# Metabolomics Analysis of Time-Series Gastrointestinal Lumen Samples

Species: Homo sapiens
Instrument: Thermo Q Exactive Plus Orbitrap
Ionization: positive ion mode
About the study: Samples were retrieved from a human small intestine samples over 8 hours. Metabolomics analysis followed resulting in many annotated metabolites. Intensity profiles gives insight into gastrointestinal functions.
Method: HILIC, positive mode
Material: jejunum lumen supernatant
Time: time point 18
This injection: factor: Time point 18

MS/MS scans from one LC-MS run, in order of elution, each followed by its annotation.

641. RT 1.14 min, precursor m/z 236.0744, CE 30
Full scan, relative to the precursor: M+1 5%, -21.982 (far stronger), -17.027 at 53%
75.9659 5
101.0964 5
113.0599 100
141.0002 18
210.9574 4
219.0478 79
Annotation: C12H10O2S, seen as [M+NH4]+; assigned to Diphenylsulfone, O=S(=O)(c1ccccc1)c1ccccc1.
Peak assignments: m/z 219.0478 C12H11O2S+ (loss of NH3); m/z 141.0002 C6H5O2S+ (piece *S(=O)(=O)c1ccccc1); m/z 113.0599 C6H9O2+ (loss of C6H5NS)
Structure candidates for C12H10O2S [M+NH4]+, most likely first: Diphenylsulfone, O=S(=O)(c1ccccc1)c1ccccc1 93%; other 7%

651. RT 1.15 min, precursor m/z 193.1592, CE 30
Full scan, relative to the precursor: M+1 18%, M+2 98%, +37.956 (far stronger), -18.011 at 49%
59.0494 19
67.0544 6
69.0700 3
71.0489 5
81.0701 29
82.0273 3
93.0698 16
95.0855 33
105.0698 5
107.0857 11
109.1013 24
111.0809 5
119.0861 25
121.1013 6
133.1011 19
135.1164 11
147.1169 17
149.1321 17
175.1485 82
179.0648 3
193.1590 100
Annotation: Ion formula C13H21O+; adduct and structure open. May be an in-source fragment.
Peak assignments: m/z 193.1590 C13H21O+ precursor; m/z 175.1485 C13H19+ (loss of H2O); m/z 149.1321 C11H17+ (loss of C2H4O); m/z 147.1169 C11H15+ (loss of C2H6O); m/z 135.1164 C10H15+ (loss of C3H6O); m/z 133.1011 C10H13+ (loss of C3H8O); m/z 121.1013 C9H13+ (loss of C4H8O); m/z 119.0861 C9H11+ (loss of C4H10O); m/z 111.0809 C7H11O+ (loss of C6H10); m/z 109.1013 C8H13+ (loss of C5H8O); m/z 107.0857 C8H11+ (loss of C5H10O); m/z 105.0698 C8H9+ (loss of C5H12O); m/z 95.0855 C7H11+ (loss of C6H10O); m/z 93.0698 C7H9+ (loss of C6H12O); m/z 81.0701 C6H9+ (loss of C7H12O); m/z 71.0489 C4H7O+ (loss of C9H14); m/z 67.0544 C5H7+ (loss of C8H14O); m/z 59.0494 C3H7O+ (loss of C10H14)

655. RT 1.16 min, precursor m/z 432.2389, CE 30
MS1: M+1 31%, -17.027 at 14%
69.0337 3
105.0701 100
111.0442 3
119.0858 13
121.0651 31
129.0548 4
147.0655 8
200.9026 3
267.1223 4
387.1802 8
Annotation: Likely formula C24H30O6 ([M+NH4]+, ion C24H34NO6+).
Peak assignments: m/z 387.1802 C22H27O6+ (loss of C2H7N); m/z 147.0655 C6H11O4+; m/z 129.0548 C6H9O3+; m/z 121.0651 C8H9O+; m/z 119.0858 C9H11+; m/z 105.0701 C8H9+

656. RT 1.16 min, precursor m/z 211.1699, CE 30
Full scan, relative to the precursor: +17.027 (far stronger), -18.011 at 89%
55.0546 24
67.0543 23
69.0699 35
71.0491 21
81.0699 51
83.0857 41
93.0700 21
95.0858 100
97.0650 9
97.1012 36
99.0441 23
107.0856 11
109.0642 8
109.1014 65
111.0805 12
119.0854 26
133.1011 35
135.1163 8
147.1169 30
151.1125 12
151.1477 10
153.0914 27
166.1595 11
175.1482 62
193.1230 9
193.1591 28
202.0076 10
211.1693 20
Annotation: Ion formula C13H23O2+; adduct and structure open.
Peak assignments: m/z 211.1693 C13H23O2+ precursor; m/z 193.1591 C13H21O+ (loss of H2O); m/z 175.1482 C13H19+ (loss of 2 H2O); m/z 153.0914 C9H13O2+ (loss of C4H10); m/z 151.1477 C11H19+ (loss of C2H4O2); m/z 151.1125 C10H15O+ (loss of C3H8O); m/z 147.1169 C11H15+ (loss of C2H8O2); m/z 135.1163 C10H15+ (loss of C3H8O2); m/z 133.1011 C10H13+ (loss of C3H10O2); m/z 111.0805 C7H11O+ (loss of C6H12O); m/z 109.1014 C8H13+ (loss of C5H10O2); m/z 109.0642 C7H9O+ (loss of C6H14O); m/z 107.0856 C8H11+ (loss of C5H12O2); m/z 99.0441 C5H7O2+ (loss of C8H16); m/z 97.1012 C7H13+ (loss of C6H10O2); m/z 97.0650 C6H9O+ (loss of C7H14O); m/z 95.0858 C7H11+ (loss of C6H12O2); m/z 93.0700 C7H9+ (loss of C6H14O2); m/z 83.0857 C6H11+ (loss of C7H12O2); m/z 81.0699 C6H9+ (loss of C7H14O2); m/z 71.0491 C4H7O+ (loss of C9H16O); m/z 69.0699 C5H9+ (loss of C8H14O2); m/z 67.0543 C5H7+ (loss of C8H16O2); m/z 55.0546 C4H7+ (loss of C9H16O2)

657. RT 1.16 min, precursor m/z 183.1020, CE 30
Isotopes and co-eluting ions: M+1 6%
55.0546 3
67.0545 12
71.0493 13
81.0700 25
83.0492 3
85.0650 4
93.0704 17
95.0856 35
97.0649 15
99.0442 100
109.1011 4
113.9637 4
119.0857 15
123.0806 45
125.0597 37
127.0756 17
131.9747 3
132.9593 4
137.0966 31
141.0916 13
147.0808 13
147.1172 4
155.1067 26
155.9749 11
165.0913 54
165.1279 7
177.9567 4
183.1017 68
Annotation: Ion formula C10H15O3+; adduct and structure open.
Peak assignments: m/z 183.1017 C10H15O3+ precursor; m/z 165.0913 C10H13O2+ (loss of H2O); m/z 155.1067 C9H15O2+ (loss of CO); m/z 147.0808 C10H11O+ (loss of 2 H2O); m/z 141.0916 C8H13O2+ (loss of C2H2O); m/z 137.0966 C9H13O+ (loss of CH2O2); m/z 127.0756 C7H11O2+ (loss of C3H4O); m/z 125.0597 C7H9O2+ (loss of C3H6O); m/z 123.0806 C8H11O+ (loss of C2H4O2); m/z 119.0857 C9H11+ (loss of CH2O2 + H2O); m/z 109.1011 C8H13+ (loss of C2H2O3); m/z 99.0442 C5H7O2+ (loss of C5H8O); m/z 97.0649 C6H9O+ (loss of C4H6O2); m/z 95.0856 C7H11+ (loss of C3H4O3); m/z 93.0704 C7H9+ (loss of C3H6O3); m/z 85.0650 C5H9O+ (loss of C5H6O2); m/z 81.0700 C6H9+ (loss of C4H6O3); m/z 71.0493 C4H7O+ (loss of C6H8O2); m/z 67.0545 C5H7+ (loss of C5H8O3)
